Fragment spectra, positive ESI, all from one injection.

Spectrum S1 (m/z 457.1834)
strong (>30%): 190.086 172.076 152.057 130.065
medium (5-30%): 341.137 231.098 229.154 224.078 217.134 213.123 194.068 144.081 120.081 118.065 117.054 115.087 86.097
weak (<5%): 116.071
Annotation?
C21H25N6O6+; most likely C21H24N6O6 as [M+H]+. No structure assigned. Confidence 0.96. Observed at 2.0 min.
Assigned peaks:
86.097: C5H12N+
115.087: C5H11N2O+
116.071: C5H10NO2+
117.054: C5H9O3+
118.065: C8H8N+
120.081: C8H10N+
130.065: C9H8N+
144.081: C10H10N+
152.057: C5H6N5O+
172.076: C11H10NO+
190.086: C11H12NO2+
194.068: C7H8N5O2+
213.123: C10H17N2O3+
217.134: C13H17N2O+
224.078: C8H10N5O3+
231.098: C9H15N2O5+
341.137: C16H17N6O3+

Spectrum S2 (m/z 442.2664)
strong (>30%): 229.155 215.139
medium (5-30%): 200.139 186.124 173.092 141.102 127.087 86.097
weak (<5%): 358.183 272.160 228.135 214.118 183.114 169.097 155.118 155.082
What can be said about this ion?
C20H36N5O6+; most likely C20H35N5O6 as [M+H]+. No structure assigned. Confidence 0.95. Observed at 2.1 min.
Chance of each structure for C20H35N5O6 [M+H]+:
CCC(C)C(NC(=O)C1CCCN1C(=O)C(NC(=O)C(N)CC(N)=O)C(C)C)C(=O)O (in silico) (12%)
CC(C)CC(NC(=O)C1CCCN1C(=O)C(NC(=O)C(N)CC(N)=O)C(C)C)C(=O)O (in silico) (6%)
none of these (82%)
Assigned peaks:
86.097: C5H12N+
127.087: C6H11N2O+
141.102: C7H13N2O+
169.097: C8H13N2O2+
173.092: C7H13N2O3+
186.124: C8H16N3O2+
200.139: C9H18N3O2+
214.118: C9H16N3O3+
215.139: C10H19N2O3+
229.155: C11H21N2O3+

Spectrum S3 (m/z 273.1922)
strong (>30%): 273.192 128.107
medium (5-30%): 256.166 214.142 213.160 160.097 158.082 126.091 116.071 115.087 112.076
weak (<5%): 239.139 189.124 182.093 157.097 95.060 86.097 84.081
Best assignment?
C12H25N4O3+; most likely C12H24N4O3 as [M+H]+. No structure assigned. Confidence 0.83. Observed at 2.0 min.
Assigned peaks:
84.081: C5H10N+
86.097: C5H12N+
95.060: C5H7N2+
112.076: C6H10NO+
115.087: C5H11N2O+
116.071: C5H10NO2+
126.091: C7H12NO+
128.107: C7H14NO+
157.097: C7H13N2O2+
158.082: C7H12NO3+
160.097: C7H14NO3+
189.124: C8H17N2O3+
213.160: C11H21N2O2+
256.166: C12H22N3O3+
273.192: C12H25N4O3+ (precursor)

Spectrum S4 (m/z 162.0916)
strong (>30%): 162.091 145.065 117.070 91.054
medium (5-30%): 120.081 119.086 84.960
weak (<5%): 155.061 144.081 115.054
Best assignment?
Composition C10H12NO+; not identified further. Confidence 0.99. Observed at 2.0 min.
Assigned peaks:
91.054: C7H7+
117.070: C9H9+
119.086: C9H11+
120.081: C8H10N+
145.065: C10H9O+
162.091: C10H12NO+ (precursor)

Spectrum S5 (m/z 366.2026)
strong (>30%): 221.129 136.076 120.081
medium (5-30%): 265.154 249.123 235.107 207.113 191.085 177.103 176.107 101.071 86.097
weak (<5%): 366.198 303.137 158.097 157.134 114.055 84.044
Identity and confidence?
C18H28N3O5+; most likely C18H27N3O5 as [M+H]+. No structure assigned. Confidence 0.91. Observed at 2.0 min.
Assigned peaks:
86.097: C5H12N+
101.071: C4H9N2O+
120.081: C8H10N+
136.076: C8H10NO+
176.107: C11H14NO+
177.103: C10H13N2O+
191.085: C15H11+
207.113: C11H15N2O2+
221.129: C12H17N2O2+
235.107: C12H15N2O3+
249.123: C13H17N2O3+
265.154: C14H21N2O3+

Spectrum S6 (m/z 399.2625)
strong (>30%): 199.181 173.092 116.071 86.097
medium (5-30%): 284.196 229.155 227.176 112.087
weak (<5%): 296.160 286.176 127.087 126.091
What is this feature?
C19H35N4O5+; most likely C19H34N4O5 as [M+H]+. No structure assigned. Confidence 0.96. Observed at 2.0 min.
Assigned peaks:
86.097: C5H12N+
112.087: C5H10N3+
116.071: C5H10NO2+
127.087: C6H11N2O+
173.092: C7H13N2O3+
199.181: C11H23N2O+
227.176: C12H23N2O2+
229.155: C11H21N2O3+
284.196: C14H26N3O3+
286.176: C13H24N3O4+

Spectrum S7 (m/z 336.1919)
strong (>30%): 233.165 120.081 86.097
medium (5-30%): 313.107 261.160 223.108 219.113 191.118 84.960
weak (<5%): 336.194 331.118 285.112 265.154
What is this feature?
C17H26N3O4+; most likely C17H25N3O4 as [M+H]+. No structure assigned. Confidence 0.96. Observed at 2.1 min.
Chance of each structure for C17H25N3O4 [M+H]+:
Ile-Phe-Gly, CCC(C)C(N)C(=O)NC(Cc1ccccc1)C(=O)NCC(=O)O (48%)
none of these (52%)
Assigned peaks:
86.097: C5H12N+
120.081: C8H10N+
191.118: C11H15N2O+
219.113: C12H15N2O2+
223.108: C11H15N2O3+
233.165: C14H21N2O+
261.160: C15H21N2O2+
336.194: C17H26N3O4+ (precursor)

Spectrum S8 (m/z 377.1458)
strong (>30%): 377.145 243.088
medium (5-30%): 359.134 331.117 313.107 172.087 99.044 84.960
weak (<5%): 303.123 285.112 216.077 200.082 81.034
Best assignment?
[M+H]+ of C17H20N4O6. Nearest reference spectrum Riboflavin, O=c1[nH]c(=O)nc2n(CC(O)C(O)C(O)CO)c3cc(C)c(C)cc3nc1-2; the fit is partial, so an isomer is as likely. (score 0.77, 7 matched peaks). Observed at 2.1 min.
Assigned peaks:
81.034: C5H5O+
99.044: C5H7O2+
172.087: C10H10N3+
200.082: C11H10N3O+
216.077: C11H10N3O2+
359.134: C17H19N4O5+
377.145: C17H21N4O6+ (precursor)

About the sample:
Source: Amycolatopsis
MS platform: Q-Exactive
Preparation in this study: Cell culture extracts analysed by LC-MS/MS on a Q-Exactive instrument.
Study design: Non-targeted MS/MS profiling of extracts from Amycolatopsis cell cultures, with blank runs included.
Material: cell culture extract
Method: Q-Exactive LC-MS/MS
Dataset: Amycolatopsis Extracts
Repository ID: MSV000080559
